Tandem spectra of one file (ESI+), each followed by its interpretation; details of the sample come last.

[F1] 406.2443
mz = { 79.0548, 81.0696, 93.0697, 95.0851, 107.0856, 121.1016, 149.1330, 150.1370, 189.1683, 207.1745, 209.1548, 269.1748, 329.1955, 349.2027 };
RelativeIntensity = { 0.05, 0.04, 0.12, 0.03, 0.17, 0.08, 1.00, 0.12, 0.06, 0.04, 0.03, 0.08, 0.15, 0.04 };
assignment = ["C6H7+", "", "C7H9+", "", "C8H11+", "C9H13+", "C11H17+", "", "", "C14H23O+", "", "C15H25O4+", "C17H29O6+ (loss of C2H7NO2)", ""]
Ion C19H36NO8+, likely [M+NH4]+ of C19H32O8; structure open. Estimated probability 0.97. It comes off at 4.1 min.

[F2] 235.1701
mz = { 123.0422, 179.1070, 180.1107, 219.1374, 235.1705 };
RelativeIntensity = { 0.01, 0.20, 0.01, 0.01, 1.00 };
assignment = ["", "C11H15O2+ (*c1cc(C=O)cc(C(C)(C)C)c1O)", "", "C14H19O2+ (loss of CH4)", "precursor"]
3,5-Ditert-butyl-4-hydroxybenzaldehyde, CC(C)(C)c1cc(C=O)cc(C(C)(C)C)c1O; C15H22O2, [M+H]+. No standard was run. Estimated probability 0.91. It comes off at 4.8 min.
Chance of each structure for C15H22O2 [M+H]+: 3,5-Ditert-butyl-4-hydroxybenzaldehyde, CC(C)(C)c1cc(C=O)cc(C(C)(C)C)c1O (0.91); 3,5-Di-tert-butylsalicylaldehyde, CC(C)(C)c1cc(C=O)c(O)c(C(C)(C)C)c1 (0.05); not listed (0.04)

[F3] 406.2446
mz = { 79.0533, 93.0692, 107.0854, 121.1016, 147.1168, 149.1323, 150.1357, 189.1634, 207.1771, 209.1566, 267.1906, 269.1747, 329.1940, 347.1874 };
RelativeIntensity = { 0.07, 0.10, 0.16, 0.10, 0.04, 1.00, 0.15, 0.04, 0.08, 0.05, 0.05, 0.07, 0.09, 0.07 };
assignment = ["C6H7+", "C7H9+", "C8H11+", "C9H13+", "C11H15+", "C11H17+", "", "C14H21+", "", "", "", "C15H25O4+", "", ""]
Ion C19H36NO8+, likely [M+NH4]+ of C19H32O8; structure open. Likely class: Carboxylic acids and derivatives. Estimated probability 0.94. It comes off at 4.2 min.

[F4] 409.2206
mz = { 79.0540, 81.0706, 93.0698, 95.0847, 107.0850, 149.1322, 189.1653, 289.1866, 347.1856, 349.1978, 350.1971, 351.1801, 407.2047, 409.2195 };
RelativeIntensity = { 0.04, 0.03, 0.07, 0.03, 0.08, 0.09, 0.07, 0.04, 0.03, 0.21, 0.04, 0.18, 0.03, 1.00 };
assignment = ["C6H7+", "C6H9+", "C7H9+", "C7H11+", "C8H11+", "C11H17+", "", "", "", "C18H30NaO5+ (loss of C2H4O2)", "", "", "", "precursor"]
Ion C20H34NaO7+, likely [M+Na]+ of C20H34O7; structure open. Estimated probability 0.93. It comes off at 4.1 min.

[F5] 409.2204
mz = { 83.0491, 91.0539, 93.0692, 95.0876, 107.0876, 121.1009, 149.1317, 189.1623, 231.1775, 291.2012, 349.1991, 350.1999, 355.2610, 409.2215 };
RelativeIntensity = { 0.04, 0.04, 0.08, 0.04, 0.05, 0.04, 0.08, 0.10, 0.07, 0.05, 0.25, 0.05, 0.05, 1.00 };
assignment = ["C5H7O+", "C7H7+", "C7H9+", "", "", "C9H13+", "C11H17+", "", "", "", "C18H30NaO5+ (loss of C2H4O2)", "", "", "precursor"]
Ion formula C20H34NaO7+; adduct and structure open. Estimated probability 0.90. It comes off at 4.3 min.

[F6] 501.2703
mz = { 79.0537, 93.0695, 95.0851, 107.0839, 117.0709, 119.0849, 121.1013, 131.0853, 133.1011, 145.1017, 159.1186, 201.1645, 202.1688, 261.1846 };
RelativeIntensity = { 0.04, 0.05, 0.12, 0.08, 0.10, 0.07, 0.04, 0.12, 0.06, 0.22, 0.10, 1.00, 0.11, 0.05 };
assignment = ["C6H7+", "C7H9+", "C7H11+", "", "", "C9H11+", "C9H13+", "C10H11+", "C10H13+", "C11H13+", "", "C15H21+", "", "C17H25O2+"]
Best ion formula, uncertain: C25H41O10+. Estimated probability 0.88. It comes off at 4.5 min.

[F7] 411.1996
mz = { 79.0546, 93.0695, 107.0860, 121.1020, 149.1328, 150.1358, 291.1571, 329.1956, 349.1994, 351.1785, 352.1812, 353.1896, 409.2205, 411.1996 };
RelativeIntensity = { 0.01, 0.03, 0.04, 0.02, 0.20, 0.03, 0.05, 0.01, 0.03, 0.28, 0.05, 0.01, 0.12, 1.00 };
assignment = ["", "C7H9+", "C8H11+", "C9H13+", "C11H17+", "", "C15H24NaO4+", "C17H29O6+ (loss of C2H3NaO2)", "C18H30NaO5+ (loss of CH2O3)", "C17H28NaO6+ (loss of C2H4O2)", "", "", "", "precursor"]
Ion C19H32NaO8+, likely [M+Na]+ of C19H32O8; structure open. Estimated probability 0.99. It comes off at 4.1 min.

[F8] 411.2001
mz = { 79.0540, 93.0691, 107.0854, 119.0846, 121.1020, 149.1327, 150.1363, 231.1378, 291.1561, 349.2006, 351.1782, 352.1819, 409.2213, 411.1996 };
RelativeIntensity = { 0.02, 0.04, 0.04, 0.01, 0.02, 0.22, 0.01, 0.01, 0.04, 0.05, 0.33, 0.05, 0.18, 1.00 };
assignment = ["C6H7+", "C7H9+", "C8H11+", "C9H11+", "C9H13+", "C11H17+", "", "", "C15H24NaO4+", "", "C17H28NaO6+ (loss of C2H4O2)", "", "", "precursor"]
Ion C19H32NaO8+, likely [M+Na]+ of C19H32O8; structure open. Estimated probability 0.99. It comes off at 4.1 min.

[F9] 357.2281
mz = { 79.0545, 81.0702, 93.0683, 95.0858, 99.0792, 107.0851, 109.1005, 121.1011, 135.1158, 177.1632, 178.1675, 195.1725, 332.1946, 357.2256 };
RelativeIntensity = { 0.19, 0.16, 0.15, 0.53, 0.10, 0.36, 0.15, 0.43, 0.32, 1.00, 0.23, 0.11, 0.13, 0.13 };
assignment = ["C6H7+", "C6H9+", "", "C7H11+", "", "C8H11+", "C8H13+", "C9H13+", "C10H15+", "C13H21+", "", "", "", "precursor"]
Ion formula C19H33O6+; adduct and structure open. May be an in-source fragment. Estimated probability 1.00. It comes off at 4.6 min.

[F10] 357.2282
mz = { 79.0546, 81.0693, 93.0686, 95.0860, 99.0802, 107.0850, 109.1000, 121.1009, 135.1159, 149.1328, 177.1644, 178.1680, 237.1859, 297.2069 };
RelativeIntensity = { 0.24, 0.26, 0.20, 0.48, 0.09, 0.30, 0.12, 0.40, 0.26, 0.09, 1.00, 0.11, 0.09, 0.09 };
assignment = ["C6H7+", "C6H9+", "", "C7H11+", "C6H11O+", "C8H11+", "", "C9H13+", "C10H15+", "C11H17+", "C13H21+", "", "", "C17H29O4+ (loss of C2H4O2)"]
Ion formula C19H33O6+; adduct and structure open. May be an in-source fragment. Estimated probability 1.00. It comes off at 4.6 min.

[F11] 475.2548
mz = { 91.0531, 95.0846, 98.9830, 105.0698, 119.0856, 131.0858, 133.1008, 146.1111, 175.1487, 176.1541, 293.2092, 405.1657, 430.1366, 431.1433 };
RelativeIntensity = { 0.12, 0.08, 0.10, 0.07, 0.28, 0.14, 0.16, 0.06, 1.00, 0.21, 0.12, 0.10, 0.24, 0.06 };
assignment = ["", "C7H11+", "", "C8H9+", "C9H11+", "C10H11+", "C10H13+", "", "C13H19+", "", "", "", "", ""]
Ion formula C23H39O10+; adduct and structure open. Estimated probability 0.91. It comes off at 4.4 min.

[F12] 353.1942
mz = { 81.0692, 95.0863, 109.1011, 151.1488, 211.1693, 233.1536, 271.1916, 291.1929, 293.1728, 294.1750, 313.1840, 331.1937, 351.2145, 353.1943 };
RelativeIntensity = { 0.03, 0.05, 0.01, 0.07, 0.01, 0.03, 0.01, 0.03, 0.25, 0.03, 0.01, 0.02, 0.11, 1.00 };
assignment = ["C6H9+", "C7H11+", "C8H13+", "C11H19+", "C13H23O2+", "C15H21O2+", "", "C16H28NaO3+ (loss of CH2O3)", "C15H26NaO4+ (loss of C2H4O2)", "", "", "", "", "precursor"]
Ion C17H30NaO6+, likely [M+Na]+ of C17H30O6; structure open. Likely class: Carboxylic acids and derivatives. Estimated probability 1.00. It comes off at 4.5 min.
Chance of each structure for C17H30O6 [M+Na]+: (3,7-diacetyloxy-2,8-dimethylnonan-5-yl) acetate, CC(=O)OC(CC(OC(C)=O)C(C)C)CC(OC(C)=O)C(C)C (0.11); 2,2-bis(acetyloxymethyl)nonyl acetate, CCCCCCCC(COC(C)=O)(COC(C)=O)COC(C)=O (0.11); not listed (0.78)

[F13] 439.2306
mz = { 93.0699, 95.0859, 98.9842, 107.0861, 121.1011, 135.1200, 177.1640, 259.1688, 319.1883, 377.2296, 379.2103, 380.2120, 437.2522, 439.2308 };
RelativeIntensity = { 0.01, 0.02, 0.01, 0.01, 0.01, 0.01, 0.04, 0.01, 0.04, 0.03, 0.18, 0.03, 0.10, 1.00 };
assignment = ["C7H9+", "C7H11+", "", "C8H11+", "C9H13+", "", "C13H21+", "", "C17H28NaO4+", "C20H34NaO5+ (loss of CH2O3)", "", "", "", "precursor"]
Ion C21H36NaO8+, likely [M+Na]+ of C21H36O8; structure open. Likely class: Carboxylic acids and derivatives. Estimated probability 0.99. It comes off at 4.7 min.

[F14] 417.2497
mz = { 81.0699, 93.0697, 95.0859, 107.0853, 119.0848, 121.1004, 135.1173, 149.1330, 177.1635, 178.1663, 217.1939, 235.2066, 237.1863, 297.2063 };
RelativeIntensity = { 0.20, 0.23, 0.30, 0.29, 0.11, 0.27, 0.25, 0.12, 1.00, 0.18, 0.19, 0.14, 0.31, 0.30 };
assignment = ["C6H9+", "C7H9+", "C7H11+", "C8H11+", "C9H11+", "C9H13+", "C10H15+", "C11H17+", "C13H21+", "", "", "C16H27O+", "", "C17H29O4+"]
Ion C21H37O8+, likely [M+H]+ of C21H36O8; structure open. Estimated probability 0.97. It comes off at 4.6 min.

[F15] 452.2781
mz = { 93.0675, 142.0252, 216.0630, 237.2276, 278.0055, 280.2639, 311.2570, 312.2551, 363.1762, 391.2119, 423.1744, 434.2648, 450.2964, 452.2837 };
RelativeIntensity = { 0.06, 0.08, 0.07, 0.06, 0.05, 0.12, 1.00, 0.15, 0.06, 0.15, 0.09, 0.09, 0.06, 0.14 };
assignment = ["", "", "C5H15NO6P+", "", "", "C18H34NO+", "C19H35O3+", "", "", "", "", "", "", ""]
LPE 16:1, C21H42NO7P, [M+H]+; lysophosphatidylethanolamine by its class-specific fragments. Double-bond position and branching are not determined. It comes off at 4.5 min.

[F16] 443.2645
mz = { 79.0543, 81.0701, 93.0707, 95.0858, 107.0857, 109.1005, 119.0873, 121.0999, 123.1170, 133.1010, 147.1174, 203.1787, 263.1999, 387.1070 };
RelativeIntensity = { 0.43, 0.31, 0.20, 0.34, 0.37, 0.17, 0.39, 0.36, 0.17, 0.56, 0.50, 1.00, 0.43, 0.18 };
assignment = ["C6H7+", "C6H9+", "C7H9+", "C7H11+", "C8H11+", "C8H13+", "", "", "C9H15+", "C10H13+", "C11H15+", "C15H23+", "C17H27O2+", ""]
Ion C23H39O8+, likely [M+H]+ of C23H38O8; structure open. Estimated probability 0.91. It comes off at 4.8 min.

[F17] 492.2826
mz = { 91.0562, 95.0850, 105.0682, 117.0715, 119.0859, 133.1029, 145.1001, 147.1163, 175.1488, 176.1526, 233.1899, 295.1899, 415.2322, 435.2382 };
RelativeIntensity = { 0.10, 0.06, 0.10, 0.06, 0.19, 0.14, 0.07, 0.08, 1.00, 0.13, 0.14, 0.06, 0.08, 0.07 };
assignment = ["", "C7H11+", "", "", "C9H11+", "", "", "C11H15+", "C13H19+", "", "C16H25O+", "C17H27O4+", "C21H35O8+ (loss of C2H7NO2)", ""]
Ion C23H42NO10+, likely [M+NH4]+ of C23H38O10; structure open. Estimated probability 0.91. It comes off at 4.3 min.

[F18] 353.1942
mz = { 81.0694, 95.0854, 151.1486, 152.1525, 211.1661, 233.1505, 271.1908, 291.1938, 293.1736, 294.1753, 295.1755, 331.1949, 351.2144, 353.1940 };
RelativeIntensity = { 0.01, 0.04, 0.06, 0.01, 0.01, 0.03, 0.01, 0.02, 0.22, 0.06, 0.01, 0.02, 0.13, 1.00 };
assignment = ["C6H9+", "C7H11+", "C11H19+", "", "C11H24NaO2+", "C13H22NaO2+", "C15H27O4+ (loss of C2H3NaO2)", "C16H28NaO3+ (loss of CH2O3)", "C17H25O4+ (loss of H5NaO2)", "", "", "", "", "precursor"]
Ion C17H30NaO6+, likely [M+Na]+ of C17H30O6; structure open. Estimated probability 0.99. It comes off at 4.5 min.
Chance of each structure for C17H30O6 [M+Na]+: (3,7-diacetyloxy-2,8-dimethylnonan-5-yl) acetate, CC(=O)OC(CC(OC(C)=O)C(C)C)CC(OC(C)=O)C(C)C (0.11); 2,2-bis(acetyloxymethyl)nonyl acetate, CCCCCCCC(COC(C)=O)(COC(C)=O)COC(C)=O (0.11); not listed (0.78)

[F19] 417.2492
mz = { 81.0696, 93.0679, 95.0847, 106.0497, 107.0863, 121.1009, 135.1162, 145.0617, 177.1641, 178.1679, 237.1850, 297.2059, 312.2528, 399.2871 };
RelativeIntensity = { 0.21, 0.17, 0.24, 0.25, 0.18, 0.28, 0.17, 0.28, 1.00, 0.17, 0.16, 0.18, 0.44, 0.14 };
assignment = ["C6H9+", "", "C7H11+", "", "C8H11+", "C9H13+", "C10H15+", "", "C13H21+", "", "C15H25O2+", "C17H29O4+", "", ""]
Ion C21H37O8+, likely [M+H]+ of C21H36O8; structure open. Estimated probability 0.94. It comes off at 4.7 min.

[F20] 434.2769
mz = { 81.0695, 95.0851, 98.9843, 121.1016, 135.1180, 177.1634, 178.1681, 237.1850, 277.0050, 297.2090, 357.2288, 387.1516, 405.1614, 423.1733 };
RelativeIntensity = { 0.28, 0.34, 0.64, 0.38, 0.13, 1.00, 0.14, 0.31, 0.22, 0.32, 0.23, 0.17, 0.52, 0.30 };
assignment = ["C6H9+", "C7H11+", "", "C9H13+", "", "C13H21+", "", "C15H25O2+", "", "C20H27NO+•", "", "", "", ""]
Ion formula C21H40NO8+; adduct and structure open. Estimated probability 0.91. It comes off at 4.7 min.

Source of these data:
Source: Homo sapiens
MS platform: maXis
Method: RP C18 LC-MS/MS positive, maXis qTOF
Extract: 90% ethanol
Material: feces (swab extract)
Data set: AMG 500 antibiotics 09222016
